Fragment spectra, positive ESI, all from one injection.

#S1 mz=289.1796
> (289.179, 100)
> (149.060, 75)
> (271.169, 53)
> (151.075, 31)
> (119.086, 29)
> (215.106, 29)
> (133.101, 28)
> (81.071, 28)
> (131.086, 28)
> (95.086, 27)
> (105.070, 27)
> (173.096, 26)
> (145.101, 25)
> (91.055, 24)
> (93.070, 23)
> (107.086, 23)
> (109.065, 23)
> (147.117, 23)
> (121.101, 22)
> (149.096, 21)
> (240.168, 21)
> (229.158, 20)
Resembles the [M+H-H2O]+ spectrum of FA 18:4+1O (CCC=CCC1C(=O)C=CC1CCCCCCCC(=O)O, m/z 275.2006); the precursor differs by +O -H2. Ion formula C18H25O3+. The scaffold is a hypothesis. RT = 9.3 min.
Peak assignments: 81.071 C6H9+; 91.055 C7H7+ (loss of C11H18O3); 93.070 C7H9+ (loss of C11H16O3); 95.086 C7H11+ (loss of C11H14O3); 105.070 C8H9+ (loss of C10H16O3); 107.086 C8H11+ (loss of C10H14O3); 109.065 C7H9O+ (loss of C11H16O2); 119.086 C9H11+ (loss of C9H14O3); 131.086 C10H11+ (loss of C8H14O3); 145.101 C11H13+ (loss of C7H12O3); 147.117 C11H15+ (loss of C7H10O3); 149.060 C9H9O2+ (loss of C9H16O); 149.096 C10H13O+ (loss of C8H12O2); 173.096 C12H13O+ (loss of C6H12O2); 215.106 C14H15O2+ (loss of C4H10O); 271.169 C18H23O2+ (loss of H2O); 289.179 precursor

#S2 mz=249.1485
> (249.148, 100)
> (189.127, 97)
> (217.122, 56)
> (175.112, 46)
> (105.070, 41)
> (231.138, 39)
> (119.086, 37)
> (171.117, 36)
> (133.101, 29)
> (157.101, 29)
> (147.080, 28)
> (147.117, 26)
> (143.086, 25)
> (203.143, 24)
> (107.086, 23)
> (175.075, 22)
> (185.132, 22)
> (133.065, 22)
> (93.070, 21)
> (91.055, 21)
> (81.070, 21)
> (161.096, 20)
Ion formula C15H21O3+; adduct and structure open. RT = 9.3 min.
Peak assignments: 81.070 C6H9+ (loss of C9H12O3); 91.055 C7H7+ (loss of C8H14O3); 93.070 C7H9+ (loss of C8H12O3); 105.070 C8H9+ (loss of C7H12O3); 107.086 C8H11+ (loss of C7H10O3); 119.086 C9H11+ (loss of C6H10O3); 133.065 C9H9O+ (loss of C6H12O2); 143.086 C11H11+ (loss of C4H10O3); 147.080 C10H11O+ (loss of C5H10O2); 147.117 C11H15+ (loss of C4H6O3); 157.101 C12H13+ (loss of C3H8O3); 161.096 C11H13O+ (loss of C4H8O2); 171.117 C13H15+ (loss of C2H6O3); 175.075 C11H11O2+ (loss of C4H10O); 175.112 C12H15O+ (loss of C3H6O2); 185.132 C14H17+ (loss of CH2O2 + H2O); 189.127 C13H17O+ (loss of C2H4O2); 203.143 C14H19O+ (loss of CH2O2); 217.122 C14H17O2+ (loss of CH4O); 231.138 C15H19O2+ (loss of H2O); 249.148 precursor

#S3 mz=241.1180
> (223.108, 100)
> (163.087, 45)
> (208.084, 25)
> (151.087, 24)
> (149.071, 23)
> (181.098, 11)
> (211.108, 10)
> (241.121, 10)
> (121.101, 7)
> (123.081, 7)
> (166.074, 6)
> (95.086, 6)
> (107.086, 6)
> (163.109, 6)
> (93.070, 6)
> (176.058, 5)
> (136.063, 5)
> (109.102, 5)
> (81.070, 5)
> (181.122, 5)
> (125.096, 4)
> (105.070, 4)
Ion C11H17N2O4+, likely [M+H]+ of C11H16N2O4; structure open. RT = 9.4 min.
Peak assignments: 81.070 C6H9+ (loss of C5H8N2O4); 93.070 C7H9+ (loss of C4H8N2O4); 95.086 C7H11+ (loss of C4H6N2O4); 107.086 C8H11+ (loss of C3H6N2O4); 109.102 C8H13+ (loss of C3H4N2O4); 123.081 C8H11O+ (loss of C3H6N2O3); 125.096 C8H13O+ (loss of C3H4N2O3); 149.071 C8H9N2O+ (loss of C3H8O3); 151.087 C8H11N2O+ (loss of C3H6O3); 163.087 C9H11N2O+ (loss of C2H6O3); 181.098 C9H13N2O2+ (loss of C2H4O2); 208.084 C10H12N2O3+•; 211.108 C10H15N2O3+ (loss of CH2O); 223.108 C11H15N2O3+ (loss of H2O)

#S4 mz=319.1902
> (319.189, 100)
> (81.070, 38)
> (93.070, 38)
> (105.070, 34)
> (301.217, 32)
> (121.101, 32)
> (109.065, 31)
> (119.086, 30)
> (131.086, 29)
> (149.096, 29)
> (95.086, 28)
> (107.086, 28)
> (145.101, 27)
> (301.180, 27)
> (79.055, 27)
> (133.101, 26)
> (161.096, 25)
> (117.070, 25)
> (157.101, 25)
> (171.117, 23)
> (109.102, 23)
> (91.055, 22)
Ion formula C19H27O4+; adduct and structure open. RT = 9.3 min.
Peak assignments: 79.055 C6H7+; 81.070 C6H9+; 91.055 C7H7+; 93.070 C7H9+; 95.086 C7H11+; 105.070 C8H9+; 107.086 C8H11+; 109.065 C7H9O+; 109.102 C8H13+; 117.070 C9H9+; 119.086 C9H11+; 131.086 C10H11+ (loss of C9H16O4); 145.101 C11H13+ (loss of C8H14O4); 149.096 C10H13O+ (loss of C9H14O3); 157.101 C12H13+ (loss of C7H14O4); 161.096 C11H13O+ (loss of C8H14O3); 171.117 C13H15+ (loss of C6H12O4); 301.180 C19H25O3+ (loss of H2O); 319.189 precursor

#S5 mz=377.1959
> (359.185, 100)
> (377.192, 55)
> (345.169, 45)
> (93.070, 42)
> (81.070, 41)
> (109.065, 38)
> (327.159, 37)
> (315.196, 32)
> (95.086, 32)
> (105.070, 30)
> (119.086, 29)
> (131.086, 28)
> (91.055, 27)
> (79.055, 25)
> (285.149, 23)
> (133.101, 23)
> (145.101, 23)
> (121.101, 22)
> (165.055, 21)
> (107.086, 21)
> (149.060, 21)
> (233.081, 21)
No confident match or formula. RT = 9.4 min

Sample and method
Source given for the study: environmental samples
Instrument: Q Exactive
This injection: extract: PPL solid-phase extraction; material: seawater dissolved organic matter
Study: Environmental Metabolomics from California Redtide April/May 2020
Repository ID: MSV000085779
